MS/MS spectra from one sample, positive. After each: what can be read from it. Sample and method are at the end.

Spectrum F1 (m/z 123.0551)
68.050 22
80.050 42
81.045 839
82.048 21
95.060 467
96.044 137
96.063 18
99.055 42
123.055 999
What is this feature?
The ion is C6H7N2O+. Likely class: Azoles. It comes off at 0.3 min.
Annotated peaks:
m/z 80.050 C5H6N+
m/z 81.045 C4H5N2+
m/z 95.060 C5H7N2+
m/z 96.044 C5H6NO+
m/z 123.055 precursor

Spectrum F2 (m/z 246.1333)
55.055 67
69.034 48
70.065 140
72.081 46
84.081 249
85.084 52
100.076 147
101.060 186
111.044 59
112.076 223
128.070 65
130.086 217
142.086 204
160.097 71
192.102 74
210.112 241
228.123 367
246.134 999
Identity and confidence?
The ion is C11H20NO5+. It comes off at 0.3 min.
Annotated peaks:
m/z 55.055 C4H7+
m/z 69.034 C4H5O+
m/z 70.065 C4H8N+
m/z 72.081 C4H10N+
m/z 84.081 C5H10N+
m/z 100.076 C5H10NO+
m/z 101.060 C5H9O2+
m/z 111.044 C6H7O2+
m/z 112.076 C6H10NO+
m/z 128.070 C6H10NO2+
m/z 130.086 C6H12NO2+
m/z 142.086 C7H12NO2+
m/z 160.097 C7H14NO3+
m/z 192.102 C11H14NO2+
m/z 210.112 C11H16NO3+
m/z 228.123 C11H18NO4+
m/z 246.134 precursor

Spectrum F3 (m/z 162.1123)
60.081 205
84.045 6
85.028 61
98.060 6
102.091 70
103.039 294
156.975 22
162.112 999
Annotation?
The ion is C7H16NO3+. It comes off at 0.3 min.
Annotated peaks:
m/z 60.081 C3H10N+
m/z 85.028 C4H5O2+
m/z 102.091 C5H12NO+
m/z 103.039 C4H7O3+
m/z 162.112 precursor

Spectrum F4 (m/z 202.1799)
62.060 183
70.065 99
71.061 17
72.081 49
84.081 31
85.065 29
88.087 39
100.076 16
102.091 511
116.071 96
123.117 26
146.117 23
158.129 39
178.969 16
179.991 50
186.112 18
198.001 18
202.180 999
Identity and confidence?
[M+H]+ of C11H23NO2. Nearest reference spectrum 4-Hydroxy-1-(2-hydroxyethyl)-2,2,6,6-tetramethylpiperidine, CC1(C)CC(O)CC(C)(C)N1CCO; the fit is partial, so an isomer is as likely. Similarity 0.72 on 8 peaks. It comes off at 0.3 min.
Annotated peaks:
m/z 62.060 C2H8NO+
m/z 84.081 C5H10N+
m/z 85.065 C5H9O+
m/z 102.091 C5H12NO+
m/z 123.117 C9H15+
m/z 146.117 C7H16NO2+
m/z 202.180 precursor

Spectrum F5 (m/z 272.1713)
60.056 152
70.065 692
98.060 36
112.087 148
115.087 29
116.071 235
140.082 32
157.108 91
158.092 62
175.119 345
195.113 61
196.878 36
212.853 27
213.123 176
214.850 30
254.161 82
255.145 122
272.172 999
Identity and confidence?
C11H22N5O3+; most likely C11H21N5O3 as [M+H]+. No structure assigned. It comes off at 0.3 min.
Annotated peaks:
m/z 70.065 C4H8N+
m/z 98.060 C5H8NO+
m/z 112.087 C5H10N3+
m/z 115.087 C5H11N2O+
m/z 116.071 C5H10NO2+
m/z 140.082 C6H10N3O+
m/z 157.108 C6H13N4O+
m/z 158.092 C6H12N3O2+
m/z 175.119 C6H15N4O2+
m/z 195.113 C10H15N2O2+
m/z 213.123 C10H17N2O3+
m/z 254.161 C11H20N5O2+
m/z 255.145 C11H19N4O3+
m/z 272.172 precursor
Candidates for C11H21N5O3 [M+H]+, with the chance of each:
NC(N)=NCCCC(N)C(=O)N1CCCC1C(=O)O 0.40
Prolylarginine, N=C(N)NCCCC(NC(=O)C1CCCN1)C(=O)O 0.07
other 0.53

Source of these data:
Organism or sample type: Homo sapiens
Mass spectrometer: Q Exactive
Time: waking
Material: saliva
Extract: 80% methanol
Dataset: SEED - Saliva Dataset
